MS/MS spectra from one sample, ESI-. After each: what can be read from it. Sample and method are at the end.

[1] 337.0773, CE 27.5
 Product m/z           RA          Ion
     59.0136        0.036    C2H3O2-
     68.9980        0.029     C3HO2-
     71.0137        0.047    C3H3O2-
     78.9589        0.060
     85.0296        0.052    C4H5O2-
     87.0087        0.024    C3H3O3-
     96.9695        0.114
     99.0086        0.053    C4H3O3-
    101.0243        0.030    C4H5O3-
    113.0245        0.064    C5H5O3-
    113.9958        0.205   C4H2O4-•
    115.0040        0.053    C4H3O4-
    127.0034        0.025    C5H3O4-
    129.0190        0.026    C5H5O4-
    157.0141        0.047 C6H5O5- loss of C6H12O6
    174.0168        0.159   C6H6O6-•
    277.0560        0.194
    337.0773        1.000 C12H17O11- precursor
Result: [M-H]- of C12H18O11. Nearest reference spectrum ascorbyl glucoside, O=C1OC(C(O)CO)C(O)=C1OC1OC(CO)C(O)C(O)C1O; the fit is partial, so an isomer is as likely.

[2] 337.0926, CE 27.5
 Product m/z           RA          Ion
     85.0294        0.033    C4H5O2-
     93.0344        0.077 C6H5O- from *c1ccc(O)cc1
    111.0451        0.030    C6H7O2-
    119.0502        0.605 C8H7O- from *C=Cc1ccc(O)cc1
    120.0536        0.024
    155.0351        0.027 C7H7O4- loss of C9H10O4
    163.0400        1.000 C9H7O3- coumarate
    164.0438        0.041
    173.0451        0.046 C7H9O5- from *C1CC(O)(C(=O)O)CC(O)C1O
    191.0560        0.360 C7H11O6- quinate
    337.0936        0.042 C16H17O8- precursor
Result: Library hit: 1,3,4-trihydroxy-5-[(E)-3-(4-hydroxyphenyl)prop-2-enoyl]oxycyclohexane-1-carboxylic acid; C16H18O8; [M-H]-; O=C(C=Cc1ccc(O)cc1)OC1CC(O)(C(=O)O)CC(O)C1O. Class: Organooxygen compounds.

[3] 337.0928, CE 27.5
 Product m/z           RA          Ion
     67.0188        0.035
     85.0296        0.051
     87.0088        0.057
     93.0346        0.232     C6H5O-
    111.0451        0.033    C6H7O2-
    119.0502        0.087
    163.0400        0.085 C9H7O3- loss of C7H10O5
    173.0453        0.127 C7H9O5- loss of C9H8O3
    191.0560        1.000 C7H11O6- loss of C9H6O2
    192.0596        0.043
    337.0924        0.027 C16H17O8- precursor
Result: C16H18O8, [M-H]-: 1,3,4-trihydroxy-5-[(E)-3-(4-hydroxyphenyl)prop-2-enoyl]oxycyclohexane-1-carboxylic acid or an isomer (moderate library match). O=C(C=Cc1ccc(O)cc1)OC1CC(O)(C(=O)O)CC(O)C1O.

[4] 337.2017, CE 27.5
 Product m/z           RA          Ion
     59.0137        0.198    C2H3O2-
    107.0504        0.463     C7H7O-
    123.0451        0.179    C7H7O2-
    125.0606        0.132    C7H9O2-
    125.0972        0.268    C8H13O-
    135.0817        0.238    C9H11O-
    137.0609        0.116    C8H9O2-
    153.0921        0.328 C9H13O2- loss of C10H16O3
    163.0397        0.112 C9H7O3- loss of C10H22O2
    185.1184        0.197 C10H17O3- loss of C9H12O2
    191.0559        0.368
    191.1076        0.183 C12H15O2- loss of C7H14O3
    243.1753        0.344 C17H23O- loss of C2H6O4
    287.1652        0.378 C18H23O3- loss of CH6O2
    305.1757        0.380 C18H25O4- loss of CH4O
    319.1913        1.000 C19H27O4- loss of H2O
    322.1793        0.151 C18H26O5-•
    337.2023        0.496 C19H29O5- precursor
Result: Likely formula C19H30O5 ([M-H]-, ion C19H29O5-). Class: Fatty Acyls. Estimated probability 0.99.

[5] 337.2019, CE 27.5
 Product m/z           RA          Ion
     59.0138        0.210    C2H3O2-
    107.0502        0.528     C7H7O-
    123.0453        0.186    C7H7O2-
    125.0608        0.203    C7H9O2-
    125.0972        0.286    C8H13O-
    135.0814        0.295    C9H11O-
    137.0609        0.159    C8H9O2-
    153.0921        0.343 C9H13O2- loss of C10H16O3
    185.1182        0.268 C10H17O3- loss of C9H12O2
    191.0563        0.336
    191.1072        0.191 C12H15O2- loss of C7H14O3
    243.1749        0.387
    287.1650        0.369 C18H23O3- loss of CH6O2
    305.1759        0.384 C18H25O4- loss of CH4O
    319.1917        1.000 C19H27O4- loss of H2O
    319.2273        0.167
    322.1772        0.187
    337.2021        0.356 C19H29O5- precursor
Result: Likely formula C19H30O5 ([M-H]-, ion C19H29O5-). Class: Fatty Acyls. Estimated probability 0.99.

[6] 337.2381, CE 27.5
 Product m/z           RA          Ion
     59.0135        0.008    C2H3O2-
     85.0659        0.021     C5H9O-
    163.0397        0.009 C9H7O3- loss of C11H26O
    165.1285        0.007 C11H17O- loss of C9H16O3
    171.1027        0.094 C9H15O3- loss of C11H18O
    172.1060        0.009
    191.0564        0.018
    233.1552        0.008 C15H21O2- loss of C5H12O2
    251.1651        0.158 C15H23O3- loss of C5H10O
    252.1680        0.010
    319.2274        0.067 C20H31O3- loss of H2O
    320.2306        0.007
    335.2231        0.011
    337.2383        1.000 C20H33O4- precursor
Result: The ion is C20H33O4-. Estimated probability 1.00.

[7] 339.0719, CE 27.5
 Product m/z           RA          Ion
     59.0138        0.021
     91.0189        0.507
    109.0295        0.147    C6H5O2-
    135.0088        1.000
    136.0114        0.039
    137.0242        0.030
    153.0193        0.593 C7H5O4- loss of C8H10O5
    154.0230        0.026
    339.0717        0.243 C15H15O9- precursor
Result: Likely formula C15H16O9 ([M-H]-, ion C15H15O9-). Estimated probability 0.98.

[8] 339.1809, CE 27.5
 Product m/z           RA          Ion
     72.9930        0.033
     97.0658        0.048     C6H9O-
    125.0608        0.188    C7H9O2-
    143.0714        0.655 C7H11O3- loss of C11H16O3
    144.0751        0.023
    151.1127        0.140 C10H15O- loss of C8H12O5
    169.1233        1.000 C10H17O2- loss of C8H10O4
    170.1266        0.056
    213.1131        0.862 C11H17O4- loss of C7H10O2
    214.1164        0.052
    339.1809        0.083 C18H27O6- precursor
Result: Likely formula C18H28O6 ([M-H]-, ion C18H27O6-). Estimated probability 0.99.

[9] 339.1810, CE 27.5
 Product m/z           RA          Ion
     72.9931        0.033
     97.0658        0.050     C6H9O-
    125.0608        0.202    C7H9O2-
    143.0714        0.675 C7H11O3- loss of C11H16O3
    144.0750        0.024
    151.1128        0.151 C10H15O- loss of C8H12O5
    169.1233        1.000 C10H17O2- loss of C8H10O4
    170.1266        0.062
    213.1131        0.895 C11H17O4- loss of C7H10O2
    214.1165        0.057
    237.1495        0.029
    321.2066        0.030
    339.1813        0.078 C18H27O6- precursor
Result: The ion is C18H27O6-. Estimated probability 1.00.

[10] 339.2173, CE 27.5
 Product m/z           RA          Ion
     59.0137        0.088    C2H3O2-
     81.0344        0.051     C5H5O-
    123.0452        0.056    C7H7O2-
    125.0971        0.162    C8H13O-
    137.0968        0.073    C9H13O-
    163.1127        0.083 C11H15O- loss of C8H16O4
    185.1178        0.138 C10H17O3- loss of C9H14O2
    191.1441        0.155 C13H19O- loss of C6H12O4
    207.1024        0.104 C12H15O3- loss of C7H16O2
    225.1134        0.067 C12H17O4- loss of C7H14O
    241.1447        0.092 C13H21O4- loss of C6H10O
    245.1910        0.335 C17H25O- loss of C2H6O4
    289.1810        1.000 C18H25O3- loss of CH6O2
    290.1850        0.113
    307.1916        0.311 C18H27O4- loss of CH4O
    321.2070        0.152 C19H29O4- loss of H2O
    324.1943        0.057
    339.2175        0.616 C19H31O5- precursor
Result: Likely formula C19H32O5 ([M-H]-, ion C19H31O5-). Estimated probability 0.98.
Ranked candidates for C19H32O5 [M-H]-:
- CCCCCC(C=CC1C(O)CC(=O)C1CCCCC(=O)O)OC: 0.07
- CCC=CCC(O)C=CC(=O)C(CCCCCCCC(=O)O)OC (in silico): 0.03
- something else: 0.90

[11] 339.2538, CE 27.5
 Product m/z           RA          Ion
     59.0138        1.000    C2H3O2-
    183.0129        0.021
    279.2331        0.069 C18H31O2- loss of C2H4O2
    297.2433        0.412 C18H33O3- loss of C2H2O
    298.2475        0.049
    339.2554        0.113 C20H35O4- precursor
Result: The ion is C20H35O4-. Class: Fatty Acyls. Estimated probability 1.00.

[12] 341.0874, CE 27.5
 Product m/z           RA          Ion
     57.0344        0.041     C3H5O-
     59.0137        0.090    C2H3O2-
     71.0138        0.111    C3H3O2-
     72.9930        0.033
     75.0087        0.206    C2H3O3-
     85.0295        0.144    C4H5O2-
     87.0088        0.028
     89.0246        0.054    C3H5O3-
     99.0087        0.107    C4H3O3-
    119.0502        0.678     C8H7O-
    129.0195        0.207    C5H5O4-
    159.0299        0.066 C6H7O5- loss of C9H10O4
    163.0400        1.000 C9H7O3- loss of C6H10O6
    164.0433        0.040
    177.0405        0.172 C6H9O6- loss of C9H8O3
    179.0352        0.030
    195.0508        0.881 C6H11O7- loss of C9H6O2
    341.0868        0.115 C15H17O9- precursor
Result: Likely formula C15H18O9 ([M-H]-, ion C15H17O9-). Estimated probability 1.00.
Ranked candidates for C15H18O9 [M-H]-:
- O=C(C=Cc1ccc(O)cc1)OC(C(=O)O)C(O)C(O)C(O)CO (in silico): 0.12
- O=C(C=Cc1ccc(O)cc1)OCC(O)C(O)C(O)C(O)C(=O)O (in silico): 0.03
- something else: 0.85

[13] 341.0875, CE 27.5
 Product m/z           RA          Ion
     57.0345        0.053     C3H5O-
     59.0138        0.148    C2H3O2-
     71.0138        0.151    C3H3O2-
     75.0087        0.399    C2H3O3-
     85.0295        0.152    C4H5O2-
     87.0087        0.104    C3H3O3-
     89.0243        0.055    C3H5O3-
     99.0087        0.077    C4H3O3-
    119.0502        0.372     C8H7O-
    129.0194        0.223    C5H5O4-
    145.0296        0.102 C9H5O2- loss of C6H12O7
    159.0296        0.097 C6H7O5- loss of C9H10O4
    163.0400        0.421 C9H7O3- loss of C6H10O6
    164.0436        0.036
    177.0404        0.581 C6H9O6- loss of C9H8O3
    195.0509        1.000 C6H11O7- loss of C9H6O2
    196.0538        0.041
    341.0873        0.418 C15H17O9- precursor
Result: The ion is C15H17O9-. Estimated probability 1.00.

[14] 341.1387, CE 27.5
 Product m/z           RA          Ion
     59.0129        0.142
     71.0129        0.111
     89.0234        0.143
    101.0233        0.056
    119.0351        0.049    C4H7O4-
    179.0560        0.064
    224.0477        0.062
    238.0633        0.082
    255.1021        0.088
    283.0973        0.514 C17H15O4- loss of C3H6O
    297.0402        0.335
    298.1207        0.054
    311.0923        1.000 C18H15O5- loss of C2H6
    312.0958        0.109
    325.1077        0.150 C19H17O5- loss of CH4
    326.1155        0.728 C19H18O5-•
    327.1192        0.078
    341.1396        0.726 C20H21O5- precursor
Result: Likely formula C20H22O5 ([M-H]-, ion C20H21O5-). Estimated probability 0.98.

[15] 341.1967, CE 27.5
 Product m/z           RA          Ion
     59.0138        0.374    C2H3O2-
     71.0137        0.218    C3H3O2-
     89.0244        0.234    C3H5O3-
     95.0502        0.316     C6H7O-
    101.0243        0.114    C4H5O3-
    113.0973        0.186    C7H13O-
    115.0765        0.153   C6H11O2-
    127.0765        0.312   C7H11O2-
    139.0764        0.185   C8H11O2-
    151.1130        0.130 C10H15O- loss of C8H14O5
    169.0869        0.275 C9H13O3- loss of C9H16O3
    171.1026        1.000 C9H15O3- loss of C9H14O3
    185.1183        0.148 C10H17O3- loss of C8H12O3
    207.1022        0.135 C12H15O3- loss of C6H14O3
    225.1122        0.170
    227.1287        0.221 C12H19O4- loss of C6H10O2
    279.1964        0.134 C17H27O3- loss of CH2O3
    341.1956        0.114 C18H29O6- precursor
Result: Tentative composition C18H29O6-. Estimated probability 0.78.

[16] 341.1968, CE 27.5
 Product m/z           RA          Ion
     59.0138        0.215    C2H3O2-
     71.0138        0.125    C3H3O2-
     73.0294        0.106    C3H5O2-
     95.0502        0.280     C6H7O-
    113.0973        0.230    C7H13O-
    115.0766        0.186   C6H11O2-
    127.0765        0.349   C7H11O2-
    139.0763        0.088   C8H11O2-
    141.0921        0.101   C8H13O2-
    151.1134        0.147 C10H15O- loss of C8H14O5
    169.0870        0.319 C9H13O3- loss of C9H16O3
    171.1027        1.000 C9H15O3- loss of C9H14O3
    185.1178        0.085 C10H17O3- loss of C8H12O3
    207.1021        0.154 C12H15O3- loss of C6H14O3
    213.1129        0.092 C11H17O4- loss of C7H12O2
    225.1132        0.231 C12H17O4- loss of C6H12O2
    227.1291        0.253 C12H19O4- loss of C6H10O2
    279.1968        0.112 C17H27O3- loss of CH2O3
Result: The ion is C18H29O6-. Estimated probability 1.00.

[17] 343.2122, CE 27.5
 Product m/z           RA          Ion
     59.0137        0.056    C2H3O2-
    109.0295        0.092    C6H5O2-
    121.0294        0.083    C7H5O2-
    123.0088        0.123
    124.0166        0.102   C6H4O3-•
    136.0166        0.542   C7H4O3-•
    137.0248        0.091    C7H5O3-
    141.0922        0.125   C8H13O2-
    149.0607        0.055 C9H9O2- loss of C9H22O4
    151.0400        0.609 C8H7O3- loss of C10H24O3
    165.0555        0.152 C9H9O3- loss of C9H22O3
    171.1025        0.074 C9H15O3- loss of C9H16O3
    175.0761        0.074 C11H11O2- loss of C7H20O4
    201.1131        0.200 C10H17O4- loss of C8H14O2
    312.9987        0.055
    325.2022        0.095 C18H29O5- loss of H2O
    328.1313        0.170
    343.2120        1.000 C18H31O6- precursor
Result: Likely formula C18H32O6 ([M-H]-, ion C18H31O6-). Estimated probability 0.96.

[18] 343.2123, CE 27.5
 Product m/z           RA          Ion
     57.0345        0.032     C3H5O-
     59.0137        0.047    C2H3O2-
     85.0294        0.032    C4H5O2-
     87.0452        0.038    C4H7O2-
     95.0502        0.054     C6H7O-
    121.0296        0.060    C7H5O2-
    171.1026        0.146 C9H15O3- loss of C9H16O3
    191.0349        0.036
    195.1029        0.045 C11H15O3- loss of C7H16O3
    209.1186        0.053 C12H17O3- loss of C6H14O3
    211.1338        0.146 C12H19O3- loss of C6H12O3
    215.1288        0.041 C11H19O4- loss of C7H12O2
    218.0224        0.035
    229.1443        0.155 C12H21O4- loss of C6H10O2
    237.1495        0.143 C14H21O3- loss of C4H10O3
    259.0241        0.032
    325.2012        0.114
    343.2123        1.000 C18H31O6- precursor
Result: The ion is C18H31O6-. Class: Fatty Acyls. Estimated probability 1.00.

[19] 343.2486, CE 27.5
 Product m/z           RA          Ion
     59.0137        0.053    C2H3O2-
    113.0972        0.054    C7H13O-
    121.0295        0.133    C7H5O2-
    121.1022        0.121     C9H13-
    127.1133        0.021
    136.0164        0.045
    137.0969        0.031
    139.1130        0.023
    141.0922        0.039   C8H13O2-
    151.0398        0.047 C8H7O3- loss of C11H28O2
    171.1027        0.936 C9H15O3- loss of C10H20O2
    172.1057        0.072
    209.1182        0.022
    211.1339        0.043 C12H19O3- loss of C7H16O2
    215.1291        0.042 C11H19O4- loss of C8H16O
    307.1922        0.027
    325.2027        0.126
    343.2487        1.000 C19H35O5- precursor
Result: Likely formula C19H36O5 ([M-H]-, ion C19H35O5-). Class: Fatty Acyls. Estimated probability 0.93.
Ranked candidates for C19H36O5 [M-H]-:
- 9,13-dihydroxy-10-methoxyoctadec-11-enoic acid, CCCCCC(O)C=CC(OC)C(O)CCCCCCCC(=O)O: 0.30
- 9,12-dihydroxy-13-methoxyoctadec-10-enoic acid, CCCCCC(OC)C(O)C=CC(O)CCCCCCCC(=O)O: 0.06
- 9,13-dihydroxy-12-methoxyoctadec-10-enoic acid, CCCCCC(O)C(C=CC(O)CCCCCCCC(=O)O)OC: 0.05
- something else: 0.59

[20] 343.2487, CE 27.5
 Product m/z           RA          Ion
     59.0138        0.037    C2H3O2-
     69.0344        0.021     C4H5O-
     83.0502        0.014     C5H7O-
     99.0816        0.086    C6H11O-
    121.0294        0.087    C7H5O2-
    121.1021        0.019     C9H13-
    125.0970        0.020    C8H13O-
    137.0969        0.017    C9H13O-
    171.1026        0.172 C9H15O3- loss of C10H20O2
    175.1124        0.009 C12H15O- loss of C7H20O4
    193.1232        0.162
    194.1269        0.010
    211.1339        0.035 C12H19O3- loss of C7H16O2
    225.1493        0.215 C13H21O3- loss of C6H14O2
    226.1524        0.017
    243.1602        0.089 C13H23O4- loss of C6H12O
    293.2124        0.020 C18H29O3- loss of CH6O2
    343.2486        1.000 C19H35O5- precursor
Result: Likely formula C19H36O5 ([M-H]-, ion C19H35O5-). Class: Fatty Acyls. Estimated probability 0.99.
Ranked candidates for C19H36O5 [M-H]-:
- 9,13-dihydroxy-12-methoxyoctadec-10-enoic acid, CCCCCC(O)C(C=CC(O)CCCCCCCC(=O)O)OC: 0.30
- 9,13-dihydroxy-10-methoxyoctadec-11-enoic acid, CCCCCC(O)C=CC(OC)C(O)CCCCCCCC(=O)O: 0.05
- 12,13-dihydroxy-11-methoxy-9-octadecenoic acid, CCCCCC(O)C(O)C(C=CCCCCCCCC(=O)O)OC: 0.04
- something else: 0.61

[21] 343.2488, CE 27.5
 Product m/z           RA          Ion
     59.0137        0.025    C2H3O2-
     69.0345        0.018     C4H5O-
     83.0502        0.021     C5H7O-
     97.0657        0.017     C6H9O-
     99.0816        0.096    C6H11O-
    121.0295        0.078    C7H5O2-
    121.1024        0.018     C9H13-
    125.0970        0.022    C8H13O-
    137.0970        0.018    C9H13O-
    171.1026        0.125 C9H15O3- loss of C10H20O2
    193.1232        0.162
    194.1260        0.013
    211.1340        0.035 C12H19O3- loss of C7H16O2
    225.1495        0.224 C13H21O3- loss of C6H14O2
    243.1597        0.081 C13H23O4- loss of C6H12O
    293.2139        0.017 C18H29O3- loss of CH6O2
    325.2388        0.017 C19H33O4- loss of H2O
    343.2485        1.000 C19H35O5- precursor
Result: Likely formula C19H36O5 ([M-H]-, ion C19H35O5-). Class: Fatty Acyls. Estimated probability 0.98.
Ranked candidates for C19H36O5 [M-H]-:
- 9,13-dihydroxy-12-methoxyoctadec-10-enoic acid, CCCCCC(O)C(C=CC(O)CCCCCCCC(=O)O)OC: 0.30
- 9,13-dihydroxy-10-methoxyoctadec-11-enoic acid, CCCCCC(O)C=CC(OC)C(O)CCCCCCCC(=O)O: 0.05
- 12,13-dihydroxy-11-methoxy-9-octadecenoic acid, CCCCCC(O)C(O)C(C=CCCCCCCCC(=O)O)OC: 0.04
- something else: 0.61

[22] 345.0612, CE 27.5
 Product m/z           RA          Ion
     59.0138        0.068    C2H3O2-
     93.0347        0.025
    103.0553        0.055      C8H7-
    109.0295        0.247    C6H5O2-
    119.0502        0.039
    123.0452        0.071    C7H7O2-
    147.0451        0.173 C9H7O2- loss of C8H6O6
    149.0243        0.079 C8H5O3- loss of C9H8O5
    182.0222        0.029
    183.0294        0.022
    191.0350        1.000 C10H7O4- loss of C7H6O4
    192.0384        0.056
    235.0246        0.132 C11H7O6- loss of C6H6O2
    345.0623        0.040 C17H13O8- precursor
Result: Likely formula C17H14O8 ([M-H]-, ion C17H13O8-). Estimated probability 0.96.

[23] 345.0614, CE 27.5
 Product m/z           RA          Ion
     59.0138        0.073    C2H3O2-
     69.0346        0.027
    103.0553        0.054      C8H7-
    109.0295        0.237    C6H5O2-
    119.0501        0.038
    123.0453        0.071    C7H7O2-
    135.0453        0.020
    147.0452        0.168 C9H7O2- loss of C8H6O6
    149.0243        0.086 C8H5O3- loss of C9H8O5
    182.0217        0.025
    184.0248        0.023
    191.0349        1.000 C10H7O4- loss of C7H6O4
    192.0382        0.051
    235.0245        0.147 C11H7O6- loss of C6H6O2
    345.0627        0.039 C17H13O8- precursor
Result: Likely formula C17H14O8 ([M-H]-, ion C17H13O8-). Estimated probability 0.96.

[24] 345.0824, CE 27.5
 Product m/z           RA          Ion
     59.0138        0.047    C2H3O2-
     71.0502        0.100     C4H7O-
     95.0503        0.034
     97.0294        0.142    C5H5O2-
    123.0452        0.064    C7H7O2-
    139.0401        1.000    C7H7O3-
    140.0434        0.040
    163.0400        0.039
    183.0305        0.021
    191.0560        0.035
    345.0829        0.087 C14H17O10- precursor
Result: Likely formula C14H18O10 ([M-H]-, ion C14H17O10-). Class: Organooxygen compounds. Estimated probability 0.99.

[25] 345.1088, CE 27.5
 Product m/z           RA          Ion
     59.0138        0.314    C2H3O2-
    106.0662        0.079     C7H8N-
    123.0453        0.269    C7H7O2-
    124.0770        0.073   C7H10NO-
    132.0455        0.408    C8H6NO-
    133.0536        0.235   C8H7NO-•
    134.0613        0.070    C8H8NO-
    165.0430        0.244  C8H7NO3-•
    191.0560        0.243 C7H11O6- loss of C10H6N2
    214.1226        0.078
    215.1190        0.073 C13H15N2O- loss of C4H2O5
    257.1293        0.269 C15H17N2O2- loss of C2O4
    267.0660        0.123 C16H11O4- loss of CH6N2O2
    282.0890        0.069
    283.1093        0.106 C16H15N2O3- loss of CH2O3
    297.1133        0.144
    301.1194        0.216 C16H17N2O4- loss of CO2
    345.1089        1.000 C17H17N2O6- precursor
Result: Likely formula C17H18N2O6 ([M-H]-, ion C17H17N2O6-). Estimated probability 0.93.

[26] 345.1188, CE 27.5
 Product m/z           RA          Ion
     59.0138        0.834    C2H3O2-
     69.0345        1.000     C4H5O-
     70.0379        0.021
     71.0138        0.219    C3H3O2-
     85.0295        0.050    C4H5O2-
     89.0244        0.262    C3H5O3-
     95.0502        0.229     C6H7O-
    101.0244        0.138    C4H5O3-
    106.0425        0.022
    113.0245        0.110    C5H5O3-
    119.0350        0.136    C4H7O4-
    121.0298        0.038
    121.0659        0.266     C8H9O-
    123.0452        0.042    C7H7O2-
    139.0765        0.058   C8H11O2-
    165.0556        0.155 C9H9O3- loss of C6H12O6
    183.0661        0.129 C9H11O4- loss of C6H10O5
    345.1188        0.157 C15H21O9- precursor
Result: Likely formula C15H22O9 ([M-H]-, ion C15H21O9-). Estimated probability 1.00.

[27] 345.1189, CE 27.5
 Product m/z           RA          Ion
     59.0138        0.801    C2H3O2-
     69.0345        1.000     C4H5O-
     70.0379        0.028
     71.0138        0.225    C3H3O2-
     85.0296        0.046    C4H5O2-
     89.0244        0.261    C3H5O3-
     95.0502        0.230     C6H7O-
    101.0244        0.156    C4H5O3-
    113.0244        0.096    C5H5O3-
    119.0350        0.114    C4H7O4-
    121.0296        0.030
    121.0659        0.257     C8H9O-
    123.0452        0.049    C7H7O2-
    139.0765        0.049   C8H11O2-
    165.0556        0.142 C9H9O3- loss of C6H12O6
    183.0662        0.106 C9H11O4- loss of C6H10O5
    191.0556        0.033
    345.1195        0.116 C15H21O9- precursor
Result: Likely formula C15H22O9 ([M-H]-, ion C15H21O9-). Estimated probability 1.00.

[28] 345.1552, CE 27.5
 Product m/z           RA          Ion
     58.0059        0.038
     59.0138        1.000    C2H3O2-
     71.0138        0.509    C3H3O2-
     72.9930        0.034
     73.0294        0.021
     83.0140        0.028
     85.0295        0.110    C4H5O2-
     89.0244        0.536    C3H5O3-
     95.0137        0.032
    101.0244        0.342    C4H5O3-
    113.0245        0.203    C5H5O3-
    119.0349        0.240    C4H7O4-
    123.0450        0.047    C7H7O2-
    131.0353        0.020
    143.0349        0.027
    179.0556        0.020
    345.1552        0.840 C16H25O8- precursor
Result: Likely formula C16H26O8 ([M-H]-, ion C16H25O8-). Estimated probability 0.99.

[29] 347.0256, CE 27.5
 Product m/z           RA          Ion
     57.0345        0.240     C3H5O-
     59.0136        0.254    C2H3O2-
     67.0188        0.115     C4H3O-
     71.0138        0.931    C3H3O2-
     73.0294        0.110    C3H5O2-
     78.9589        0.260
     83.0138        0.280    C4H3O2-
     85.0294        0.170    C4H5O2-
     87.0089        0.151    C3H3O3-
     99.0089        0.354    C4H3O3-
    111.0086        0.711    C5H3O3-
    112.9880        0.151     C4HO4-
    129.0192        0.677    C5H5O4-
    135.0767        0.102
    142.9984        1.000    C5H3O5-
    150.1501        0.117
    173.0089        0.447 C6H5O6- loss of C6H6O6
    345.2039        0.107
Result: The ion is C12H11O12-. Estimated probability 0.97.

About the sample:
Organism listed for the study: Nyssa sinensis
MS platform: Q Exactive
Study: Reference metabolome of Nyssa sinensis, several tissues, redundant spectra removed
